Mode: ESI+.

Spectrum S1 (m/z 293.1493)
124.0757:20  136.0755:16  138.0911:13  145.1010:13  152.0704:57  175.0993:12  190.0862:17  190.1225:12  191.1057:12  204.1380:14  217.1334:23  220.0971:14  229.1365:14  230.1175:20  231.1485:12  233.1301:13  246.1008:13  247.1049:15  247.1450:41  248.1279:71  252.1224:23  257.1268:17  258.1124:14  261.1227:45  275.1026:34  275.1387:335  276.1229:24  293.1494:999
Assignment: Ion C15H21N2O4+, likely [M+H]+ of C15H20N2O4; structure open. Observed at 3.6 min.
Assigned peaks: m/z 293.1494 C15H21N2O4+ (precursor); m/z 276.1229 C15H18NO4+ (loss of NH3); m/z 275.1387 C15H19N2O3+ (loss of H2O); m/z 261.1227 C14H17N2O3+ (loss of CH4O); m/z 258.1124 C15H16NO3+ (loss of H2O + NH3); m/z 252.1224 C13H18NO4+ (loss of C2H3N); m/z 248.1279 C14H18NO3+ (loss of CH3NO); m/z 230.1175 C14H16NO2+ (loss of CH5NO2); m/z 220.0971 C12H14NO3+ (loss of C3H7NO); m/z 217.1334 C13H17N2O+ (loss of C2H4O3); m/z 204.1380 C13H18NO+ (loss of C2H3NO3); m/z 190.0862 C11H12NO2+ (loss of C4H9NO2); m/z 152.0704 C8H10NO2+ (loss of C7H11NO2); m/z 136.0755 C8H10NO+ (loss of C7H11NO3); m/z 124.0757 C7H10NO+ (loss of C8H11NO3)
Ranked candidates for C15H20N2O4 [M+H]+: Bripiodionen, CC(C)C1OC(=C2C(=O)C(CC(N)=O)N=C2O)C=CC1C, p=5%; Epiderstatin, CC1CC(C)C(O)=NC1=CC(=O)CC1CC(=O)N=C(O)C1, p=5%; not listed, p=90%

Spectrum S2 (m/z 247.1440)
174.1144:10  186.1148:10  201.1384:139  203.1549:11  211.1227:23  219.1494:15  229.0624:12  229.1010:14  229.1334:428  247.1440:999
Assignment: Composition C14H19N2O2+; not identified further. Observed at 3.4 min.
Assigned peaks: m/z 247.1440 C14H19N2O2+ (precursor); m/z 229.1334 C14H17N2O+ (loss of H2O); m/z 211.1227 C14H15N2+ (loss of 2 H2O); m/z 201.1384 C13H17N2+ (loss of CH2O2)

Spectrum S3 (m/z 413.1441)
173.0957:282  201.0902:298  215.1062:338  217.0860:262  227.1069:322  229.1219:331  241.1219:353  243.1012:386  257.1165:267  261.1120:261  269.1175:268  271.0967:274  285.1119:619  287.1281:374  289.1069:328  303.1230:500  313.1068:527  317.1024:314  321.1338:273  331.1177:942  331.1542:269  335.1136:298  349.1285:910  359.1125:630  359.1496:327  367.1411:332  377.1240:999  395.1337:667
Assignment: Ion C19H25O10+, likely [M+H]+ of C19H24O10; structure open. Observed at 3.7 min.
Assigned peaks: m/z 395.1337 C19H23O9+ (loss of H2O); m/z 377.1240 C19H21O8+ (loss of 2 H2O); m/z 359.1125 C19H19O7+ (loss of 3 H2O); m/z 349.1285 C18H21O7+ (loss of CH2O2 + H2O); m/z 331.1177 C18H19O6+ (loss of CH6O4); m/z 321.1338 C17H21O6+ (loss of C2H4O4); m/z 317.1024 C17H17O6+ (loss of C2H8O4); m/z 313.1068 C18H17O5+ (loss of CH8O5); m/z 303.1230 C17H19O5+ (loss of C2H6O5); m/z 289.1069 C16H17O5+ (loss of C3H8O5); m/z 287.1281 C17H19O4+ (loss of C2H6O6); m/z 285.1119 C17H17O4+ (loss of C2H8O6); m/z 271.0967 C16H15O4+ (loss of C3H10O6); m/z 269.1175 C17H17O3+ (loss of C2H8O7); m/z 261.1120 C15H17O4+ (loss of C4H8O6); m/z 257.1165 C16H17O3+ (loss of C3H8O7); m/z 243.1012 C15H15O3+ (loss of C4H10O7); m/z 241.1219 C16H17O2+ (loss of C3H8O8); m/z 229.1219 C15H17O2+ (loss of C4H8O8); m/z 227.1069 C15H15O2+ (loss of C4H10O8); m/z 217.0860 C13H13O3+ (loss of C6H12O7); m/z 215.1062 C14H15O2+ (loss of C5H10O8); m/z 201.0902 C13H13O2+; m/z 173.0957 C12H13O+

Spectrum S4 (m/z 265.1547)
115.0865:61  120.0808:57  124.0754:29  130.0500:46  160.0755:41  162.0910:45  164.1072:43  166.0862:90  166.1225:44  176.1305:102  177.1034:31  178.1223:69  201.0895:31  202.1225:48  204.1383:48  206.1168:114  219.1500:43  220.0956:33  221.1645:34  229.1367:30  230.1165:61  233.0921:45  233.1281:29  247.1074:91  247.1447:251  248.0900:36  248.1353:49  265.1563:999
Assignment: No confident match or formula. Observed at 3.4 min.

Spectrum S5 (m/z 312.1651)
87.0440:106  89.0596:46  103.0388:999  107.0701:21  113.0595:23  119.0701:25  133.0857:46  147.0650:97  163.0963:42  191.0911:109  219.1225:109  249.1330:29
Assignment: Ion formula probably C12H26NO8+. Observed at 3.5 min.
Assigned peaks: m/z 219.1225 C10H19O5+ (loss of C2H7NO3); m/z 191.0911 C8H15O5+ (loss of C4H11NO3); m/z 163.0963 C7H15O4+ (loss of C5H11NO4); m/z 147.0650 C6H11O4+ (loss of C6H15NO4); m/z 133.0857 C6H13O3+ (loss of C6H13NO5); m/z 103.0388 C4H7O3+; m/z 89.0596 C4H9O2+; m/z 87.0440 C4H7O2+

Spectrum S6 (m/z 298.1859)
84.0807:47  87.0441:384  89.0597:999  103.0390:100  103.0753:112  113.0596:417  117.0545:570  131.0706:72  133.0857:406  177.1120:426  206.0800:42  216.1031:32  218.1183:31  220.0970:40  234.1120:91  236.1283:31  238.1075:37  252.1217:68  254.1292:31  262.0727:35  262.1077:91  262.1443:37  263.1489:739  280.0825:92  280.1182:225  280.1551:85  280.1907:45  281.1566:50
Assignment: Ion C12H28NO7+, likely [M+NH4]+ of C12H24O7; structure open. Observed at 3.4 min.
Assigned peaks: m/z 263.1489 C12H23O6+ (loss of H2O + NH3); m/z 177.1120 C8H17O4+ (loss of C4H11NO3); m/z 133.0857 C6H13O3+ (loss of C6H15NO4); m/z 131.0706 C6H11O3+ (loss of C6H17NO4); m/z 117.0545 C5H9O3+ (loss of C7H19NO4); m/z 113.0596 C6H9O2+ (loss of C6H19NO5); m/z 103.0753 C5H11O2+ (loss of C7H17NO5); m/z 103.0390 C4H7O3+ (loss of C8H21NO4); m/z 89.0597 C4H9O2+; m/z 87.0441 C4H7O2+
Ranked candidates for C12H24O7 [M+NH4]+: O=CCOCCOCCOCCOCCOCCO, p=15%; 1,4,7,10,13,16-hexaoxacyclooctadecan-2-ol, OC1COCCOCCOCCOCCOCCO1, p=8%; 1,4,7,10,13-pentaoxacycloheptadecane-15,16-diol, OC1COCCOCCOCCOCCOCC1O, p=7%; O=C(CCCO)OCCOCCOCCOCCO (in silico), p=6%; not listed, p=64%

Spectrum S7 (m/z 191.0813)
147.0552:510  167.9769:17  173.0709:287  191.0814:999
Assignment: Ion formula probably C10H11N2O2+. Observed at 3.6 min.
Assigned peaks: m/z 191.0814 C10H11N2O2+ (precursor); m/z 173.0709 C10H9N2O+ (loss of H2O); m/z 147.0552 C8H7N2O+ (loss of C2H4O)

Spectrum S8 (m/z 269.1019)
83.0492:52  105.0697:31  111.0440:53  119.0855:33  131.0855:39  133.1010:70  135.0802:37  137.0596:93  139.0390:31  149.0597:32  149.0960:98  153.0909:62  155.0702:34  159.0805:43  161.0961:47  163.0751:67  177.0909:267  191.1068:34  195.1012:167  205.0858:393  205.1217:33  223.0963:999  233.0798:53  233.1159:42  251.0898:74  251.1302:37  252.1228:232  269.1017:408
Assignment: Ion C13H17O6+, likely [M+H]+ of C13H16O6; structure open. Observed at 3.7 min.
Assigned peaks: m/z 269.1017 C13H17O6+ (precursor); m/z 233.0798 C13H13O4+ (loss of 2 H2O); m/z 223.0963 C12H15O4+ (loss of CH2O2); m/z 205.0858 C12H13O3+ (loss of CH2O2 + H2O); m/z 195.1012 C11H15O3+ (loss of C2H2O3); m/z 177.0909 C11H13O2+ (loss of C2H4O4); m/z 163.0751 C10H11O2+ (loss of C3H6O4); m/z 161.0961 C11H13O+ (loss of C2H4O5); m/z 159.0805 C11H11O+ (loss of C2H6O5); m/z 153.0909 C9H13O2+ (loss of C4H4O4); m/z 149.0960 C10H13O+ (loss of C3H4O5); m/z 137.0596 C8H9O2+ (loss of C5H8O4); m/z 133.1010 C10H13+ (loss of C3H4O6); m/z 111.0440 C6H7O2+ (loss of C7H10O4); m/z 83.0492 C5H7O+ (loss of C8H10O5)

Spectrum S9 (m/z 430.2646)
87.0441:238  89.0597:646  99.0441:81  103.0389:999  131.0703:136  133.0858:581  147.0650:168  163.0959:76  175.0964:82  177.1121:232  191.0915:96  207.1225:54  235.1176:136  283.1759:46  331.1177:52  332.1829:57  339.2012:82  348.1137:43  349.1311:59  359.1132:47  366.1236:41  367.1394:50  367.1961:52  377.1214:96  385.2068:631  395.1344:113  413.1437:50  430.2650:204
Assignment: Ion C18H40NO10+, likely [M+NH4]+ of C18H36O10; structure open. Observed at 3.7 min.
Assigned peaks: m/z 430.2650 C18H40NO10+ (precursor); m/z 385.2068 C16H33O10+ (loss of C2H7N); m/z 367.1961 C16H31O9+ (loss of C2H9NO); m/z 339.2012 C15H31O8+ (loss of C3H9NO2); m/z 283.1759 C12H27O7+ (loss of C6H13NO3); m/z 235.1176 C10H19O6+ (loss of C8H21NO4); m/z 207.1225 C9H19O5+; m/z 191.0915 C8H15O5+; m/z 177.1121 C8H17O4+; m/z 175.0964 C8H15O4+; m/z 163.0959 C7H15O4+; m/z 147.0650 C6H11O4+; m/z 133.0858 C6H13O3+; m/z 131.0703 C6H11O3+; m/z 103.0389 C4H7O3+; m/z 99.0441 C5H7O2+; m/z 89.0597 C4H9O2+; m/z 87.0441 C4H7O2+
Ranked candidates for C18H36O10 [M+NH4]+: CCOC(=O)COCCOCCOCCOCCOCCOCCOCCO, p=35%; COC(=O)CCOCCOCCOCCOCCOCCOCCOCCO, p=13%; not listed, p=52%

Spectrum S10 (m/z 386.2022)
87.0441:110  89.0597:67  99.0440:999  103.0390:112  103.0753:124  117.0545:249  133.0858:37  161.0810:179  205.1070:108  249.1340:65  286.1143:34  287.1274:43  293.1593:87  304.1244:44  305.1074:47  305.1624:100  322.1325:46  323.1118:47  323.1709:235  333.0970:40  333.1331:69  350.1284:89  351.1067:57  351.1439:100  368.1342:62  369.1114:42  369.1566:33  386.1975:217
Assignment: Ion C15H32NO10+, likely [M+NH4]+ of C15H28O10; structure open. Class: Carboxylic acids and derivatives. Observed at 3.8 min.
Assigned peaks: m/z 386.1975 C15H32NO10+ (precursor); m/z 304.1244 C9H22NO10+ (loss of C6H10); m/z 293.1593 C13H25O7+ (loss of C2H7NO3); m/z 249.1340 C11H21O6+ (loss of C4H11NO4); m/z 205.1070 C9H17O5+ (loss of C6H15NO5); m/z 161.0810 C7H13O4+; m/z 117.0545 C5H9O3+; m/z 103.0753 C5H11O2+; m/z 103.0390 C4H7O3+; m/z 99.0440 C5H7O2+; m/z 89.0597 C4H9O2+; m/z 87.0441 C4H7O2+

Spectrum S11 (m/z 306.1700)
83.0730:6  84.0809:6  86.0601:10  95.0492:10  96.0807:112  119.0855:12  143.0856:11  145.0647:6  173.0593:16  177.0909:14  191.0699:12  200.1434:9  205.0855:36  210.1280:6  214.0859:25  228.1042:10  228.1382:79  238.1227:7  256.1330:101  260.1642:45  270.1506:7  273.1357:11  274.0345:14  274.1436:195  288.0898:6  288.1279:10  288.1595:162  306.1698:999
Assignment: Ion C17H24NO4+, likely [M+H]+ of C17H23NO4; structure open. Observed at 3.7 min.
Assigned peaks: m/z 306.1698 C17H24NO4+ (precursor); m/z 288.1595 C17H22NO3+ (loss of H2O); m/z 274.1436 C16H20NO3+ (loss of CH4O); m/z 260.1642 C16H22NO2+ (loss of CH2O2); m/z 256.1330 C16H18NO2+ (loss of CH6O2); m/z 228.1382 C15H18NO+ (loss of C2H6O3); m/z 205.0855 C12H13O3+ (loss of C5H11NO); m/z 200.1434 C14H18N+ (loss of C3H6O4); m/z 191.0699 C11H11O3+ (loss of C6H13NO); m/z 177.0909 C11H13O2+ (loss of C6H11NO2); m/z 173.0593 C11H9O2+ (loss of C6H15NO2); m/z 143.0856 C11H11+ (loss of C6H13NO4); m/z 119.0855 C9H11+ (loss of C8H13NO4); m/z 96.0807 C6H10N+; m/z 95.0492 C6H7O+; m/z 86.0601 C4H8NO+

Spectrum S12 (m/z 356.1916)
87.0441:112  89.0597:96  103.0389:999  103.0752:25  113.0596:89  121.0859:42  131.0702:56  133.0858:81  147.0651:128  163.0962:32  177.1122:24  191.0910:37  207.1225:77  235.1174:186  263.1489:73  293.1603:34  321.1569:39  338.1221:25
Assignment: Ion C14H30NO9+, likely [M+NH4]+ of C14H26O9; structure open. Observed at 3.9 min.
Assigned peaks: m/z 263.1489 C12H23O6+ (loss of C2H7NO3); m/z 235.1174 C10H19O6+ (loss of C4H11NO3); m/z 207.1225 C9H19O5+ (loss of C5H11NO4); m/z 147.0651 C6H11O4+; m/z 133.0858 C6H13O3+; m/z 131.0702 C6H11O3+; m/z 121.0859 C5H13O3+; m/z 113.0596 C6H9O2+; m/z 103.0389 C4H7O3+; m/z 89.0597 C4H9O2+; m/z 87.0441 C4H7O2+

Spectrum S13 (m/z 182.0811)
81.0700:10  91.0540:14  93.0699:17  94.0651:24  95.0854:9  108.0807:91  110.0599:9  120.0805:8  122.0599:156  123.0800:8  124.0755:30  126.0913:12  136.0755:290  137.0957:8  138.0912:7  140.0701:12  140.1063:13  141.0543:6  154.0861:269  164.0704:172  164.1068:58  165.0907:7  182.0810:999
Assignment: Level 3: related to the [M+H-H2O]+ ion of 3,4-dihydroxyphenylglycol, OCC(O)c1ccc(O)c(O)c1, with +CH3N (+29.0265 Da). (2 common, 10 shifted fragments) That gives C9H12NO3+. The link is tentative. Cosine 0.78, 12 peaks. Observed at 3.9 min.
Assigned peaks: m/z 182.0810 C9H12NO3+ (precursor); m/z 164.0704 C9H10NO2+ (loss of H2O); m/z 154.0861 C8H12NO2+ (loss of CO); m/z 140.0701 C7H10NO2+ (loss of C2H2O); m/z 136.0755 C8H10NO+ (loss of CH2O2); m/z 126.0913 C7H12NO+ (loss of C2O2); m/z 124.0755 C7H10NO+ (loss of C2H2O2); m/z 122.0599 C7H8NO+ (loss of C2H4O2); m/z 108.0807 C7H10N+ (loss of C2H2O3); m/z 93.0699 C7H9+ (loss of C2H3NO3); m/z 81.0700 C6H9+ (loss of C3H3NO3)

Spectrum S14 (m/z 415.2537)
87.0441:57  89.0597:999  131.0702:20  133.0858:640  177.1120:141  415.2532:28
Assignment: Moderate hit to Nonaethylene glycol, OCCOCCOCCOCCOCCOCCOCCOCCOCCO; C18H38O10 as [M+H]+. The formula is firmer than the structure. Observed at 3.9 min.
Assigned peaks: m/z 415.2532 C18H39O10+ (precursor); m/z 177.1120 C8H17O4+; m/z 133.0858 C6H13O3+; m/z 131.0702 C6H11O3+; m/z 89.0597 C4H9O2+; m/z 87.0441 C4H7O2+

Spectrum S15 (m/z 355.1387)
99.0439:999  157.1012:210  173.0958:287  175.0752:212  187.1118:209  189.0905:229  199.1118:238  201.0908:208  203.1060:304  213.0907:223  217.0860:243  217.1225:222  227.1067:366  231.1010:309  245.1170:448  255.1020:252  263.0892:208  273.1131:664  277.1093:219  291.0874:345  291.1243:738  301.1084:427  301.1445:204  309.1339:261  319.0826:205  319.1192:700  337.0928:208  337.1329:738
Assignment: Ion C17H23O8+, likely [M+H]+ of C17H22O8; structure open. Observed at 3.7 min.
Assigned peaks: m/z 309.1339 C16H21O6+ (loss of CH2O2); m/z 255.1020 C16H15O3+ (loss of CH8O5); m/z 245.1170 C15H17O3+ (loss of C2H6O5); m/z 231.1010 C14H15O3+ (loss of C3H8O5); m/z 227.1067 C15H15O2+ (loss of C2H8O6); m/z 217.1225 C14H17O2+ (loss of C3H6O6); m/z 217.0860 C13H13O3+ (loss of C4H10O5); m/z 213.0907 C14H13O2+ (loss of C3H10O6); m/z 203.1060 C13H15O2+ (loss of C4H8O6); m/z 201.0908 C13H13O2+ (loss of C4H10O6); m/z 199.1118 C14H15O+ (loss of C3H8O7); m/z 189.0905 C12H13O2+ (loss of C5H10O6); m/z 187.1118 C13H15O+ (loss of C4H8O7); m/z 175.0752 C11H11O2+ (loss of C6H12O6); m/z 173.0958 C12H13O+ (loss of C5H10O7); m/z 157.1012 C12H13+ (loss of C5H10O8); m/z 99.0439 C5H7O2+

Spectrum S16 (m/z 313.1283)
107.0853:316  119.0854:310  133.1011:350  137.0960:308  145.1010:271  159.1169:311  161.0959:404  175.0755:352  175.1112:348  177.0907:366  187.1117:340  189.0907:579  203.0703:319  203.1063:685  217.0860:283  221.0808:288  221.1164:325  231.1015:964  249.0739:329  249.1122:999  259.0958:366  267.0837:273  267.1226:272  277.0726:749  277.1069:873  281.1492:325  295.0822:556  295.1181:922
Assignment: Ion C15H21O7+, likely [M+H]+ of C15H20O7; structure open. Observed at 3.7 min.
Assigned peaks: m/z 295.1181 C15H19O6+ (loss of H2O); m/z 277.1069 C15H17O5+ (loss of 2 H2O); m/z 267.1226 C14H19O5+ (loss of CH2O2); m/z 259.0958 C15H15O4+ (loss of 3 H2O); m/z 249.1122 C14H17O4+ (loss of CH2O2 + H2O); m/z 231.1015 C14H15O3+ (loss of CH6O4); m/z 221.1164 C13H17O3+ (loss of C2H4O4); m/z 221.0808 C12H13O4+ (loss of C3H8O3); m/z 217.0860 C13H13O3+ (loss of C2H8O4); m/z 203.1063 C13H15O2+ (loss of C2H6O5); m/z 203.0703 C12H11O3+ (loss of C3H10O4); m/z 189.0907 C12H13O2+ (loss of C3H8O5); m/z 187.1117 C13H15O+ (loss of C2H6O6); m/z 177.0907 C11H13O2+ (loss of C4H8O5); m/z 175.1112 C12H15O+ (loss of C3H6O6); m/z 175.0755 C11H11O2+ (loss of C4H10O5); m/z 161.0959 C11H13O+ (loss of C4H8O6); m/z 159.1169 C12H15+ (loss of C3H6O7); m/z 145.1010 C11H13+ (loss of C4H8O7); m/z 137.0960 C9H13O+ (loss of C6H8O6); m/z 133.1011 C10H13+ (loss of C5H8O7); m/z 119.0854 C9H11+ (loss of C6H10O7); m/z 107.0853 C8H11+

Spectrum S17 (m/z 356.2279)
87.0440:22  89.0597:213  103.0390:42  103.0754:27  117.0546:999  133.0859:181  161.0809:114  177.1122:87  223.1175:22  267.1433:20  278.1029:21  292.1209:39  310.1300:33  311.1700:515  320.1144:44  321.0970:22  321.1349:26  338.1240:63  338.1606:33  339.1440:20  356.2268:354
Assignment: Ion C15H34NO8+, likely [M+NH4]+ of C15H30O8; structure open. Observed at 3.8 min.
Assigned peaks: m/z 356.2268 C15H34NO8+ (precursor); m/z 311.1700 C13H27O8+ (loss of C2H7N); m/z 177.1122 C8H17O4+ (loss of C7H17NO4); m/z 161.0809 C7H13O4+ (loss of C8H21NO4); m/z 133.0859 C6H13O3+; m/z 117.0546 C5H9O3+; m/z 103.0390 C4H7O3+; m/z 89.0597 C4H9O2+
Ranked candidates for C15H30O8 [M+NH4]+: CCOCCOCCOCCOCCOCCOCC(=O)OC, p=30%; CCOC(=O)CCOCCOCCOCCOCCOCCO, p=4%; not listed, p=66%

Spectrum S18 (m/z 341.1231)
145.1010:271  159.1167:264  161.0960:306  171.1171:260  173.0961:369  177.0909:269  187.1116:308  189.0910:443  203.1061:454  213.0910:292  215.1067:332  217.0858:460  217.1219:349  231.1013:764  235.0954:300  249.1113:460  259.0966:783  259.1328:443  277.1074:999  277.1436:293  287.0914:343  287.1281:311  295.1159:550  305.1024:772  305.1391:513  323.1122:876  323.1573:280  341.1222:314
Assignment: Ion C16H21O8+, likely [M+H]+ of C16H20O8; structure open. Observed at 3.8 min.
Assigned peaks: m/z 341.1222 C16H21O8+ (precursor); m/z 323.1122 C16H19O7+ (loss of H2O); m/z 305.1024 C16H17O6+ (loss of 2 H2O); m/z 287.0914 C16H15O5+ (loss of 3 H2O); m/z 277.1074 C15H17O5+ (loss of CH2O2 + H2O); m/z 259.0966 C15H15O4+ (loss of CH6O4); m/z 249.1113 C14H17O4+ (loss of C2H4O4); m/z 235.0954 C13H15O4+ (loss of C3H6O4); m/z 231.1013 C14H15O3+ (loss of C2H6O5); m/z 217.1219 C14H17O2+ (loss of C2H4O6); m/z 217.0858 C13H13O3+ (loss of C3H8O5); m/z 215.1067 C14H15O2+ (loss of C2H6O6); m/z 213.0910 C14H13O2+ (loss of C2H8O6); m/z 203.1061 C13H15O2+ (loss of C3H6O6); m/z 189.0910 C12H13O2+ (loss of C4H8O6); m/z 187.1116 C13H15O+ (loss of C3H6O7); m/z 177.0909 C11H13O2+ (loss of C5H8O6); m/z 173.0961 C12H13O+ (loss of C4H8O7); m/z 171.1171 C13H15+ (loss of C3H6O8); m/z 161.0960 C11H13O+ (loss of C5H8O7); m/z 159.1167 C12H15+ (loss of C4H6O8); m/z 145.1010 C11H13+ (loss of C5H8O8)

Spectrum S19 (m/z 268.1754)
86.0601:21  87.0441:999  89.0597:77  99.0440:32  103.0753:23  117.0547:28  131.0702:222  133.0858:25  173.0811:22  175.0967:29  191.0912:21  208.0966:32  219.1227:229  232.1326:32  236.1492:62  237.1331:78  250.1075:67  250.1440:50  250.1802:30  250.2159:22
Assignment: Ion C11H26NO6+, likely [M+NH4]+ of C11H22O6; structure open. Observed at 3.5 min.
Assigned peaks: m/z 237.1331 C10H21O6+ (loss of CH5N); m/z 236.1492 C10H22NO5+ (loss of CH4O); m/z 219.1227 C10H19O5+ (loss of CH7NO); m/z 131.0702 C6H11O3+ (loss of C5H15NO3); m/z 89.0597 C4H9O2+ (loss of C7H17NO4); m/z 87.0441 C4H7O2+ (loss of C7H19NO4)
Ranked candidates for C11H22O6 [M+NH4]+: methyl 3-[2-[2-(2-methoxyethoxy)ethoxy]ethoxy]propanoate, COCCOCCOCCOCCC(=O)OC, p=12%; not listed, p=88%

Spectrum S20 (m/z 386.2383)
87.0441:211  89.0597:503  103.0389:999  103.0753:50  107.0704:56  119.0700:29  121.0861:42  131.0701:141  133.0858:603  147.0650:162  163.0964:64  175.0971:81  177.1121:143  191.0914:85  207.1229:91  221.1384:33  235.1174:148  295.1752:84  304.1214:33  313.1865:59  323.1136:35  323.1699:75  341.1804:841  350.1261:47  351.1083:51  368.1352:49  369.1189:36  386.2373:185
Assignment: Ion C16H36NO9+, likely [M+NH4]+ of C16H32O9; structure open. Observed at 3.4 min.
Assigned peaks: m/z 386.2373 C16H36NO9+ (precursor); m/z 341.1804 C14H29O9+ (loss of C2H7N); m/z 323.1699 C14H27O8+ (loss of C2H9NO); m/z 295.1752 C13H27O7+ (loss of C3H9NO2); m/z 207.1229 C9H19O5+ (loss of C7H17NO4); m/z 191.0914 C8H15O5+ (loss of C8H21NO4); m/z 177.1121 C8H17O4+; m/z 175.0971 C8H15O4+; m/z 163.0964 C7H15O4+; m/z 147.0650 C6H11O4+; m/z 133.0858 C6H13O3+; m/z 131.0701 C6H11O3+; m/z 121.0861 C5H13O3+; m/z 107.0704 C4H11O3+; m/z 103.0753 C5H11O2+; m/z 103.0389 C4H7O3+; m/z 89.0597 C4H9O2+; m/z 87.0441 C4H7O2+
Ranked candidates for C16H32O9 [M+NH4]+: CCOC(=O)COCCOCCOCCOCCOCCOCCO, p=14%; not listed, p=86%

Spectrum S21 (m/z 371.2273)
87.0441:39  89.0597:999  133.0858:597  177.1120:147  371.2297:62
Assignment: Composition C16H35O9+; not identified further. Observed at 3.6 min.
Assigned peaks: m/z 371.2297 C16H35O9+ (precursor); m/z 177.1120 C8H17O4+ (loss of C8H18O5); m/z 133.0858 C6H13O3+; m/z 89.0597 C4H9O2+

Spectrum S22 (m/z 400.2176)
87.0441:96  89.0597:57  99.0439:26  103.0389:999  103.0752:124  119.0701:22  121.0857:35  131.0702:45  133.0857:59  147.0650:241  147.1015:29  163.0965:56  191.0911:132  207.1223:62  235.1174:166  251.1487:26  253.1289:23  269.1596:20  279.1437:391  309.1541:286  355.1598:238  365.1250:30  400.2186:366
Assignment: Ion C16H34NO10+, likely [M+NH4]+ of C16H30O10; structure open. Observed at 3.5 min.
Assigned peaks: m/z 400.2186 C16H34NO10+ (precursor); m/z 355.1598 C14H27O10+ (loss of C2H7N); m/z 309.1541 C13H25O8+ (loss of C3H9NO2); m/z 279.1437 C12H23O7+ (loss of C4H11NO3); m/z 235.1174 C10H19O6+ (loss of C6H15NO4); m/z 207.1223 C9H19O5+ (loss of C7H15NO5); m/z 191.0911 C8H15O5+; m/z 163.0965 C7H15O4+; m/z 147.0650 C6H11O4+; m/z 133.0857 C6H13O3+; m/z 131.0702 C6H11O3+; m/z 103.0752 C5H11O2+; m/z 103.0389 C4H7O3+; m/z 89.0597 C4H9O2+; m/z 87.0441 C4H7O2+
Ranked candidates for C16H30O10 [M+NH4]+: COC(=O)CCOCCOCCOCCOCCOCCOCC(=O)O, p=14%; CCOC(=O)COCCOCCOCCOCCOCCOCC(=O)O (in silico), p=11%; not listed, p=75%

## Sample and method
Source given for the study: environmental samples
Mass spectrometer: Q Exactive
Preparation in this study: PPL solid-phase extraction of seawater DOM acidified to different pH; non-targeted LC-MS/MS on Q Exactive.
Setting: coastal pier, seawater
Material: seawater dissolved organic matter
Extract: PPL solid-phase extraction at pH 5
Treatment: sample pH 5 before extraction
Title: Non-targted LC-MS/MS of SIO Pier DOM samples pH-opti
